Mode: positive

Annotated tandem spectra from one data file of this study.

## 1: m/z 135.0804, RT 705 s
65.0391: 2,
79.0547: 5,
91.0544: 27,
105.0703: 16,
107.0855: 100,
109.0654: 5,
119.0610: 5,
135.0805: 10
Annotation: The ion is C9H11O+. Likely class: Benzene and substituted derivatives. Estimated probability 1.00.
Assigned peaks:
- 135.0805: precursor
- 109.0654: C7H9O+ (C2H2 lost)
- 107.0855: C8H11+ (CO lost)
- 105.0703: C8H9+ (CH2O lost)
- 91.0544: C7H7+ (C2H4O lost)
- 79.0547: C6H7+ (C3H4O lost)

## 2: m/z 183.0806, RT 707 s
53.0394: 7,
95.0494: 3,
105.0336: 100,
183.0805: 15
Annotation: The ion is C13H11O+. Estimated probability 1.00.
Assigned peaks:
- 183.0805: precursor
- 105.0336: C7H5O+ (C6H6 lost)
- 53.0394: C4H5+ (C9H6O lost)

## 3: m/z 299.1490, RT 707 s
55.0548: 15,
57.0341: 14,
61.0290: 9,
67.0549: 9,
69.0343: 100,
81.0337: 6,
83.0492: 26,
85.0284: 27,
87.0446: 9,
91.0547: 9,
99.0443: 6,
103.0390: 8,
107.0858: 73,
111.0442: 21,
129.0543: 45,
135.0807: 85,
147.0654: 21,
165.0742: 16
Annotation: C15H23O6+; most likely C15H22O6 as [M+H]+. No structure assigned. Estimated probability 0.98.
Ranked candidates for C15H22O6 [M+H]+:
- Cc1ccc(C2OCC(O)C(C(O)C(O)CO)O2)cc1C, p=0.14
- Cc1ccc(C2OC(CO)C(O)C(C(O)CO)O2)cc1C, p=0.11
- Cc1ccc(C2OCC(O)C(C(O)C(O)CO)O2)c(C)c1, p=0.05
- not listed, p=0.70
Assigned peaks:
- 147.0654: C6H11O4+ (C9H12O2 lost)
- 135.0807: C9H11O+ (C6H12O5 lost)
- 129.0543: C6H9O3+ (C9H14O3 lost)
- 111.0442: C6H7O2+ (C9H16O4 lost)
- 107.0858: C8H11+ (C7H12O6 lost)
- 103.0390: C4H7O3+ (C11H16O3 lost)
- 99.0443: C5H7O2+
- 91.0547: C7H7+
- 87.0446: C4H7O2+
- 85.0284: C4H5O2+
- 83.0492: C5H7O+
- 81.0337: C5H5O+
- 69.0343: C4H5O+
- 67.0549: C5H7+
- 61.0290: C2H5O2+
- 57.0341: C3H5O+
- 55.0548: C4H7+

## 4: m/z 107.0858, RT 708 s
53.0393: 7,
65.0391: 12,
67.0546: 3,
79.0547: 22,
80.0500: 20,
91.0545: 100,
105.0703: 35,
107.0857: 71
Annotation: The ion is C8H11+. Estimated probability 1.00.
Ranked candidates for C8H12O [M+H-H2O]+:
- 2,5-dimethylcyclohexa-2,4-dien-1-ol, CC1=CC=C(C)C(O)C1, p=0.07
- 1,5-dimethylcyclohexa-2,4-dien-1-ol, CC1=CC=CC(C)(O)C1, p=0.06
- 1,4-dimethylcyclohexa-2,4-dien-1-ol, CC1=CCC(C)(O)C=C1, p=0.05
- not listed, p=0.82
Assigned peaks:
- 107.0857: precursor
- 91.0545: C7H7+ (CH4 lost)
- 79.0547: C6H7+ (C2H4 lost)
- 65.0391: C5H5+ (C3H6 lost)
- 53.0393: C4H5+ (C4H6 lost)

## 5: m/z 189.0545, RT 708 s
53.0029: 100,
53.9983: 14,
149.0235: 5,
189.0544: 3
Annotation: Tentative composition C11H9O3+. Estimated probability 0.84.
Assigned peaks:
- 189.0544: precursor
- 149.0235: C8H5O3+ (C3H4 lost)
- 53.0029: C3HO+ (C8H8O2 lost)

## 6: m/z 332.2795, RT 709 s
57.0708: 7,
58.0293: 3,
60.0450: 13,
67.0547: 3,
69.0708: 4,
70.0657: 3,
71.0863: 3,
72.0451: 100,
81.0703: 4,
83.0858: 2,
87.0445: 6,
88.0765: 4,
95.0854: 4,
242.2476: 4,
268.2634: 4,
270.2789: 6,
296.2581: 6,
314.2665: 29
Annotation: The ion is C18H38NO4+. Estimated probability 1.00.
Assigned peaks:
- 296.2581: C18H34NO2+ (2 H2O lost)
- 270.2789: C17H36NO+ (CH2O3 lost)
- 242.2476: C15H32NO+ (C3H6O3 lost)
- 95.0854: C7H11+
- 87.0445: C4H7O2+
- 72.0451: C3H6NO+
- 60.0450: C2H6NO+
- 57.0708: C4H9+

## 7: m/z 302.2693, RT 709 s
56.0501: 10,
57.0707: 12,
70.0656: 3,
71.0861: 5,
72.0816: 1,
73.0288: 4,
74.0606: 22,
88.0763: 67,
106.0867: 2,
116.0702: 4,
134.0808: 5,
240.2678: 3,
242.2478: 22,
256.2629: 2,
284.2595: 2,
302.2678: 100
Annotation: The ion is C17H36NO3+. Likely class: Carboxylic acids and derivatives. Estimated probability 1.00.
Assigned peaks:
- 302.2678: precursor
- 242.2478: C15H32NO+ (C2H4O2 lost)
- 134.0808: C5H12NO3+ (C12H24 lost)
- 116.0702: C5H10NO2+ (C12H26O lost)
- 88.0763: C4H10NO+
- 74.0606: C3H8NO+
- 73.0288: C3H5O2+
- 71.0861: C5H11+
- 57.0707: C4H9+
- 56.0501: C3H6N+

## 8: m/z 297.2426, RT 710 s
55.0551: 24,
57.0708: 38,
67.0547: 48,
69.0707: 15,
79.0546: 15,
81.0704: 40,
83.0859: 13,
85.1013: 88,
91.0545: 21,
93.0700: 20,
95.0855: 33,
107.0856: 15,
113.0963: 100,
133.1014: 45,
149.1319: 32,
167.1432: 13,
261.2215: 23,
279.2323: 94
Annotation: The ion is C18H33O3+. Estimated probability 1.00.
Assigned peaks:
- 279.2323: C18H31O2+ (H2O lost)
- 261.2215: C18H29O+ (2 H2O lost)
- 167.1432: C11H19O+ (C7H14O2 lost)
- 149.1319: C11H17+ (C7H16O3 lost)
- 133.1014: C10H13+ (C8H20O3 lost)
- 113.0963: C7H13O+ (C11H20O2 lost)
- 107.0856: C8H11+ (C10H22O3 lost)
- 95.0855: C7H11+
- 93.0700: C7H9+
- 91.0545: C7H7+
- 85.1013: C6H13+
- 83.0859: C6H11+
- 81.0704: C6H9+
- 79.0546: C6H7+
- 69.0707: C5H9+
- 67.0547: C5H7+
- 57.0708: C4H9+
- 55.0551: C4H7+

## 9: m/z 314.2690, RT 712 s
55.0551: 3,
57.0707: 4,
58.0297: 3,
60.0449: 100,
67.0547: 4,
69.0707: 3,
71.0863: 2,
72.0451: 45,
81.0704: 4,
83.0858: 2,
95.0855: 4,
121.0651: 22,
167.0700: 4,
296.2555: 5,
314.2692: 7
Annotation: The ion is C18H36NO3+. Estimated probability 0.99. Possibly an in-source product of 6.
Assigned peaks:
- 314.2692: precursor
- 121.0651: C8H9O+ (C10H27NO2 lost)
- 95.0855: C7H11+
- 81.0704: C6H9+
- 72.0451: C3H6NO+
- 60.0449: C2H6NO+

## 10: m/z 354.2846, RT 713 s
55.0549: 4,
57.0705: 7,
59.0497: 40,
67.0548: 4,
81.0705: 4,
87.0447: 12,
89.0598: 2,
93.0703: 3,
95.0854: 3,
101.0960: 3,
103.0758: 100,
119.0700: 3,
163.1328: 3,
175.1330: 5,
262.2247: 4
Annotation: C17H40NO6+; most likely C17H36O6 as [M+NH4]+. No structure assigned. Likely class: Organooxygen compounds. Estimated probability 0.94.
Ranked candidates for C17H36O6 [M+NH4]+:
- CCCCOCCOCCOCOCCOCCOCCCC, p=0.42
- not listed, p=0.58
Assigned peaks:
- 175.1330: C9H19O3+ (C8H21NO3 lost)
- 103.0758: C5H11O2+
- 87.0447: C4H7O2+
- 67.0548: C5H7+
- 59.0497: C3H7O+
- 57.0705: C4H9+
- 55.0549: C4H7+

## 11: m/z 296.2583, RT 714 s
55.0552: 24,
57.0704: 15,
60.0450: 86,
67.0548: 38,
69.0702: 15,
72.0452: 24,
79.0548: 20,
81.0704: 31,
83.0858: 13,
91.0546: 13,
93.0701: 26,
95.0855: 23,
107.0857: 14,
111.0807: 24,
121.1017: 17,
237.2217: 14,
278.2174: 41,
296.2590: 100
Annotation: The ion is C18H34NO2+. Estimated probability 0.98.
Assigned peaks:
- 296.2590: precursor
- 237.2217: C16H29O+ (C2H5NO lost)
- 121.1017: C9H13+ (C9H21NO2 lost)
- 111.0807: C7H11O+ (C11H23NO lost)
- 107.0857: C8H11+ (C10H23NO2 lost)
- 95.0855: C7H11+
- 93.0701: C7H9+
- 91.0546: C7H7+
- 83.0858: C6H11+
- 81.0704: C6H9+
- 79.0548: C6H7+
- 72.0452: C3H6NO+
- 69.0702: C5H9+
- 67.0548: C5H7+
- 60.0450: C2H6NO+
- 57.0704: C4H9+
- 55.0552: C4H7+

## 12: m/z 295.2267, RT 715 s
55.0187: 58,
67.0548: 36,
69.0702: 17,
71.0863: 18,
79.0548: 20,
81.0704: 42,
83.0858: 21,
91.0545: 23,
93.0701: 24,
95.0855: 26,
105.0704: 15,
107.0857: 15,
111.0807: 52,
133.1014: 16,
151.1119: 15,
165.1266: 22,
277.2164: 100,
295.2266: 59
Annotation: The ion is C18H31O3+. Estimated probability 1.00.
Assigned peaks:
- 295.2266: precursor
- 277.2164: C18H29O2+ (H2O lost)
- 165.1266: C11H17O+ (C7H14O2 lost)
- 151.1119: C10H15O+ (C8H16O2 lost)
- 133.1014: C10H13+ (C8H18O3 lost)
- 111.0807: C7H11O+ (C11H20O2 lost)
- 107.0857: C8H11+ (C10H20O3 lost)
- 105.0704: C8H9+ (C10H22O3 lost)
- 95.0855: C7H11+
- 93.0701: C7H9+
- 91.0545: C7H7+
- 83.0858: C6H11+
- 81.0704: C6H9+
- 79.0548: C6H7+
- 71.0863: C5H11+
- 69.0702: C5H9+
- 67.0548: C5H7+
- 55.0187: C3H3O+

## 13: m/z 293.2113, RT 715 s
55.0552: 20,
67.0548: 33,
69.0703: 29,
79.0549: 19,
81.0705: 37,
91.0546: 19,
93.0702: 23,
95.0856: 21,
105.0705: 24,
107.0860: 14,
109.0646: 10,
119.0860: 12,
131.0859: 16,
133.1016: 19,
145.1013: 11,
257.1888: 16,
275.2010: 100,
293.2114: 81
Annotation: C18H29O3+; most likely C18H28O3 as [M+H]+. No structure assigned. Estimated probability 0.81.
Assigned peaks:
- 293.2114: precursor
- 275.2010: C18H27O2+ (H2O lost)
- 145.1013: C11H13+ (C7H16O3 lost)
- 133.1016: C10H13+ (C8H16O3 lost)
- 131.0859: C10H11+ (C8H18O3 lost)
- 119.0860: C9H11+ (C9H18O3 lost)
- 109.0646: C7H9O+ (C11H20O2 lost)
- 107.0860: C8H11+ (C10H18O3 lost)
- 105.0705: C8H9+ (C10H20O3 lost)
- 95.0856: C7H11+ (C11H18O3 lost)
- 93.0702: C7H9+
- 91.0546: C7H7+
- 81.0705: C6H9+
- 79.0549: C6H7+
- 69.0703: C5H9+
- 67.0548: C5H7+
- 55.0552: C4H7+

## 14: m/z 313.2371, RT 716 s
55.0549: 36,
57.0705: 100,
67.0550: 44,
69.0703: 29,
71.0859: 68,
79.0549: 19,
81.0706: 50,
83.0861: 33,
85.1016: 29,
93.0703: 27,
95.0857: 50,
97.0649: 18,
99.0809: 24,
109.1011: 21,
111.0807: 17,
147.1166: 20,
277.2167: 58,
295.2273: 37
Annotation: The ion is C18H33O4+. Estimated probability 1.00.
Assigned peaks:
- 295.2273: C18H31O3+ (H2O lost)
- 277.2167: C18H29O2+ (2 H2O lost)
- 147.1166: C11H15+ (C7H18O4 lost)
- 111.0807: C7H11O+
- 109.1011: C8H13+
- 99.0809: C6H11O+
- 97.0649: C6H9O+
- 95.0857: C7H11+
- 93.0703: C7H9+
- 85.1016: C6H13+
- 83.0861: C6H11+
- 81.0706: C6H9+
- 79.0549: C6H7+
- 71.0859: C5H11+
- 69.0703: C5H9+
- 67.0550: C5H7+
- 57.0705: C4H9+
- 55.0549: C4H7+

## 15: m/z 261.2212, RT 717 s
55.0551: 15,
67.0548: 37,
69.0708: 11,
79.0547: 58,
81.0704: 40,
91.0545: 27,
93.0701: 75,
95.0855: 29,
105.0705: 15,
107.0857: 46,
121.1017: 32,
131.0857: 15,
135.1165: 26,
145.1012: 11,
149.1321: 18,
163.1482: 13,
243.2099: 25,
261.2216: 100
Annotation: The ion is C18H29O+. Estimated probability 1.00.
Assigned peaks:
- 261.2216: precursor
- 163.1482: C12H19+ (C6H10O lost)
- 149.1321: C11H17+ (C7H12O lost)
- 145.1012: C11H13+ (C7H16O lost)
- 135.1165: C10H15+ (C8H14O lost)
- 131.0857: C10H11+ (C8H18O lost)
- 121.1017: C9H13+ (C9H16O lost)
- 107.0857: C8H11+ (C10H18O lost)
- 105.0705: C8H9+ (C10H20O lost)
- 95.0855: C7H11+ (C11H18O lost)
- 93.0701: C7H9+ (C11H20O lost)
- 91.0545: C7H7+ (C11H22O lost)
- 81.0704: C6H9+ (C12H20O lost)
- 79.0547: C6H7+ (C12H22O lost)
- 69.0708: C5H9+ (C13H20O lost)
- 67.0548: C5H7+ (C13H22O lost)
- 55.0551: C4H7+

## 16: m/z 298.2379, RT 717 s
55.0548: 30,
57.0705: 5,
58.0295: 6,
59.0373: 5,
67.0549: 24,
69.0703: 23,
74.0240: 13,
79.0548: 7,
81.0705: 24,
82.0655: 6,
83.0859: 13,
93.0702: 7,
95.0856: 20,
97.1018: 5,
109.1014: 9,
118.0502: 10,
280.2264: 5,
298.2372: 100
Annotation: The ion is C17H32NO3+. Estimated probability 0.99.
Assigned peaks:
- 298.2372: precursor
- 280.2264: C17H30NO2+ (H2O lost)
- 118.0502: C4H8NO3+ (C13H24 lost)
- 109.1014: C8H13+ (C9H19NO3 lost)
- 97.1018: C7H13+
- 95.0856: C7H11+
- 93.0702: C7H9+
- 83.0859: C6H11+
- 82.0655: C5H8N+
- 81.0705: C6H9+
- 79.0548: C6H7+
- 74.0240: C2H4NO2+
- 69.0703: C5H9+
- 67.0549: C5H7+
- 58.0295: C2H4NO+
- 57.0705: C4H9+
- 55.0548: C4H7+

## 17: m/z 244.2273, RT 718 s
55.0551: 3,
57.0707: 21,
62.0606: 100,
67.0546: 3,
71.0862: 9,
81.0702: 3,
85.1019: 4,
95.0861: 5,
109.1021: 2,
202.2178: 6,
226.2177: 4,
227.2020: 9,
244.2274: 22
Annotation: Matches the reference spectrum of N-lauroylethanolamine. Formula C14H29NO2, ion [M+H]+, structure CCCCCCCCCCCC(=O)NCCO. In shorthand, NAE 12:0. Chain isomers are possible.
Assigned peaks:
- 244.2274: precursor
- 226.2177: C14H28NO+ (H2O lost)
- 109.1021: C8H13+ (C6H17NO2 lost)
- 95.0861: C7H11+ (C7H19NO2 lost)
- 81.0702: C6H9+ (C8H21NO2 lost)
- 71.0862: C5H11+ (C9H19NO2 lost)
- 67.0546: C5H7+ (C9H23NO2 lost)
- 62.0606: C2H8NO+ (C12H22O lost)
- 57.0707: C4H9+ (C10H21NO2 lost)
- 55.0551: C4H7+ (C10H23NO2 lost)

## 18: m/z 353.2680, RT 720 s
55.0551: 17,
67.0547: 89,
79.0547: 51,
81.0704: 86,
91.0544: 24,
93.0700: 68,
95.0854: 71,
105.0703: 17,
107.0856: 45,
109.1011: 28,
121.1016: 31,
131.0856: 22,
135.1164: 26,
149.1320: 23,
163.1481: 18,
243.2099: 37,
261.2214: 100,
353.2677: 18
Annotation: The ion is C21H37O4+. Likely class: Fatty Acyls. Estimated probability 1.00.
Assigned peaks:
- 353.2677: precursor
- 261.2214: C18H29O+ (C3H8O3 lost)
- 163.1481: C12H19+ (C9H18O4 lost)
- 149.1320: C11H17+
- 135.1164: C10H15+
- 131.0856: C10H11+
- 121.1016: C9H13+
- 109.1011: C8H13+
- 107.0856: C8H11+
- 105.0703: C8H9+
- 95.0854: C7H11+
- 93.0700: C7H9+
- 91.0544: C7H7+
- 81.0704: C6H9+
- 79.0547: C6H7+
- 67.0547: C5H7+
- 55.0551: C4H7+

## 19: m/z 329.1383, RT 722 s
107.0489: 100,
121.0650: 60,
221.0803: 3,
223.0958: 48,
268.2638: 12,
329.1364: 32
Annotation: Tentative composition C19H21O5+. Estimated probability 0.76.
Assigned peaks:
- 329.1364: precursor
- 223.0958: C12H15O4+ (C7H6O lost)
- 121.0650: C8H9O+
- 107.0489: C7H7O+

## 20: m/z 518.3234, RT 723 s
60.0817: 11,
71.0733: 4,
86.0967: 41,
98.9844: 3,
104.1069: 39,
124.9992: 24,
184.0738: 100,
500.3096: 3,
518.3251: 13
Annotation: lysophosphatidylcholine; LPC 18:3; C26H48NO7P; [M+H]+.
Assigned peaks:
- 518.3251: precursor
- 184.0738: C5H15NO4P+
- 124.9992: C2H6O4P+
- 104.1069: C5H14NO+
- 86.0967: C5H12N+
- 60.0817: C3H10N+

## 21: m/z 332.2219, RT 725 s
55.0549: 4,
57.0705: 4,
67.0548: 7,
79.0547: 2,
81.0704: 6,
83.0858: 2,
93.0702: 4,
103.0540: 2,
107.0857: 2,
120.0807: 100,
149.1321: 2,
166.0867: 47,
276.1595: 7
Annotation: The ion is C20H30NO3+. Estimated probability 1.00.
Assigned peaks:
- 276.1595: C16H22NO3+ (C4H8 lost)
- 166.0867: C9H12NO2+ (C11H18O lost)
- 120.0807: C8H10N+
- 93.0702: C7H9+
- 81.0704: C6H9+
- 67.0548: C5H7+

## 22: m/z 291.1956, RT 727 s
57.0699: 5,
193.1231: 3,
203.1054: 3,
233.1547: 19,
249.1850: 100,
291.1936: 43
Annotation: The ion is C18H27O3+. Estimated probability 1.00.
Assigned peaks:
- 291.1936: precursor
- 249.1850: C16H25O2+ (C2H2O lost)
- 233.1547: C15H21O2+ (C3H6O lost)
- 57.0699: C4H9+

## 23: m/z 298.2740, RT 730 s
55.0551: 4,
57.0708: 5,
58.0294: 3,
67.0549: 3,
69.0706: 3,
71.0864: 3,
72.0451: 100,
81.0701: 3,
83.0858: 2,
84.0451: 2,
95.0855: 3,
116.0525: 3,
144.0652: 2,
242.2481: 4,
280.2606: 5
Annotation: The ion is C18H36NO2+. Estimated probability 1.00.
Assigned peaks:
- 72.0451: C3H6NO+
- 57.0708: C4H9+
- 55.0551: C4H7+

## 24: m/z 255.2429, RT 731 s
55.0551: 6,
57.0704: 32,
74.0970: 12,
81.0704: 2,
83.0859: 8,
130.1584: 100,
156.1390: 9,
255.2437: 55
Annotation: C15H31N2O+; most likely C15H30N2O as [M+H]+. No structure assigned. Likely class: Organic carbonic acids and derivatives. Estimated probability 0.95.
Ranked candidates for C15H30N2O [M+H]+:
- 1,1-dibutyl-3-cyclohexylurea, CCCCN(CCCC)C(=O)NC1CCCCC1, p=0.32
- 3-cyclohexyl-1,1-bis(2-methylpropyl)urea, CC(C)CN(CC(C)C)C(=O)NC1CCCCC1, p=0.17
- not listed, p=0.51
Assigned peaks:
- 255.2437: precursor
- 156.1390: C9H18NO+ (C6H13N lost)
- 130.1584: C8H20N+ (C7H11NO lost)
- 83.0859: C6H11+ (C9H20N2O lost)
- 74.0970: C4H12N+ (C11H19NO lost)
- 57.0704: C4H9+ (C11H22N2O lost)
- 55.0551: C4H7+

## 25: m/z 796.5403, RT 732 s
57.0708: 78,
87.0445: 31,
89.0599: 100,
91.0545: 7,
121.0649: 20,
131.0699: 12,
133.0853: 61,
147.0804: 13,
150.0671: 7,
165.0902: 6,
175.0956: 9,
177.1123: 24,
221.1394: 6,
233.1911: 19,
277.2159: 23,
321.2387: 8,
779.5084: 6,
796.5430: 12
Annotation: C40H78NO14+; most likely C40H74O14 as [M+NH4]+. No structure assigned. Likely class: Benzene and substituted derivatives. Estimated probability 0.98.
Ranked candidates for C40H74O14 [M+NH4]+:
- Triton X-100.13, CC(C)(C)CC(C)(C)c1ccc(OCCOCCOCCOCCOCCOCCOCCOCCOCCOCCOCCOCCOCCO)cc1, p=0.48
- CCCCCCCCc1ccc(OCCOCCOCCOCCOCCOCCOCCOCCOCCOCCOCCOCCOCCO)cc1, p=0.15
- not listed, p=0.37
Assigned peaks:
- 796.5430: precursor
- 277.2159: C18H29O2+
- 233.1911: C16H25O+
- 221.1394: C10H21O5+
- 177.1123: C8H17O4+
- 147.0804: C10H11O+
- 133.0853: C6H13O3+
- 131.0699: C6H11O3+
- 121.0649: C8H9O+
- 91.0545: C7H7+
- 89.0599: C4H9O2+
- 87.0445: C4H7O2+
- 57.0708: C4H9+

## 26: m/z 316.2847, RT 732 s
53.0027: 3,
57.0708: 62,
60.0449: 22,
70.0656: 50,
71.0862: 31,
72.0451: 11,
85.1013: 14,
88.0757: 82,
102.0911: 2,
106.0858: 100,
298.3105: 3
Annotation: The ion is C18H38NO3+. Estimated probability 1.00.
Ranked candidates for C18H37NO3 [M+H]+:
- N,N-bis(2-hydroxyethyl)tetradecanamide, CCCCCCCCCCCCCC(=O)N(CCO)CCO, p=0.25
- not listed, p=0.75
Assigned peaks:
- 106.0858: C4H12NO2+
- 88.0757: C4H10NO+
- 85.1013: C6H13+
- 72.0451: C3H6NO+
- 71.0862: C5H11+
- 70.0656: C4H8N+
- 60.0449: C2H6NO+
- 57.0708: C4H9+

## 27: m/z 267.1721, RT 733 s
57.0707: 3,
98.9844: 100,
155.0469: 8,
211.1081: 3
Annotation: C12H27O4P, seen as [M+H]+; assigned to Tributyl phosphate, CCCCOP(=O)(OCCCC)OCCCC. Likely class: Organic phosphoric acids and derivatives. Estimated probability 0.91.
Ranked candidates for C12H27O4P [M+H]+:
- Tributyl phosphate, CCCCOP(=O)(OCCCC)OCCCC, p=0.91
- not listed, p=0.09
Assigned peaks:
- 155.0469: C4H12O4P+ (C8H16 lost)
- 98.9844: H4O4P+ (C12H24 lost)

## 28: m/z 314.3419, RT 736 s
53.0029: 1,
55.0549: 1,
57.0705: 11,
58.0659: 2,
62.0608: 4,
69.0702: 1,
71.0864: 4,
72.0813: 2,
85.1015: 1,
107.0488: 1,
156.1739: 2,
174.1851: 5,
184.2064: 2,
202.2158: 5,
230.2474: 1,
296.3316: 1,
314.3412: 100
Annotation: C20H44NO+; most likely C20H43NO as [M+H]+. No structure assigned. Likely class: Organonitrogen compounds. Estimated probability 0.96.
Ranked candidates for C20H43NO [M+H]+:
- 2-[decyl(octyl)amino]ethanol, CCCCCCCCCCN(CCO)CCCCCCCC, p=0.44
- not listed, p=0.56
Assigned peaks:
- 314.3412: precursor
- 296.3316: C20H42N+ (H2O lost)
- 230.2474: C14H32NO+ (C6H12 lost)
- 184.2064: C12H26N+ (C8H18O lost)
- 174.1851: C10H24NO+ (C10H20 lost)
- 156.1739: C10H22N+ (C10H22O lost)
- 85.1015: C6H13+
- 72.0813: C4H10N+
- 71.0864: C5H11+
- 69.0702: C5H9+
- 62.0608: C2H8NO+
- 58.0659: C3H8N+
- 57.0705: C4H9+
- 55.0549: C4H7+

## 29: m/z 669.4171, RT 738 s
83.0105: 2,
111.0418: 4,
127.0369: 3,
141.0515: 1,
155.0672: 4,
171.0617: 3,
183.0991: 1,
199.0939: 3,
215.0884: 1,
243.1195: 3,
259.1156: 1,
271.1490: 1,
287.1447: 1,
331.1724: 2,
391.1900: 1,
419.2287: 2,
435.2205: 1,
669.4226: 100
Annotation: C34H62NaO11+; most likely C34H62O11 as [M+Na]+. No structure assigned. Likely class: Benzene and substituted derivatives. Estimated probability 0.96.
Ranked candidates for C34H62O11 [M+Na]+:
- Oxtoxynol-10, CC(C)(C)CC(C)(C)c1ccc(OCCOCCOCCOCCOCCOCCOCCOCCOCCOCCO)cc1, p=0.49
- CC(C)(C)CC(C)(C)c1ccccc1OCCOCCOCCOCCOCCOCCOCCOCCOCCOCCO, p=0.05
- CCOC(COCCOCCOCCOCCOCCOCCOCCOCCO)Oc1ccc(C(C)(C)CC(C)(C)C)cc1, p=0.04
- CC(C)(C)c1ccc(OCCOCCOCCOCCOCCOCCOCCOCCOCCOCCO)c(C(C)(C)C)c1, p=0.04
- not listed, p=0.38
Assigned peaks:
- 669.4226: precursor
- 435.2205: C18H36NaO10+
- 419.2287: C20H35O9+
- 331.1724: C14H28NaO7+
- 287.1447: C21H19O+
- 271.1490: C21H19+
- 259.1156: C10H20NaO6+
- 243.1195: C10H20NaO5+
- 215.0884: C8H16NaO5+
- 199.0939: C8H16NaO4+
- 183.0991: C8H16NaO3+
- 155.0672: C6H12NaO3+
- 141.0515: C5H10NaO3+
- 127.0369: C4H8NaO3+
- 111.0418: C4H8NaO2+
- 83.0105: C2H4NaO2+
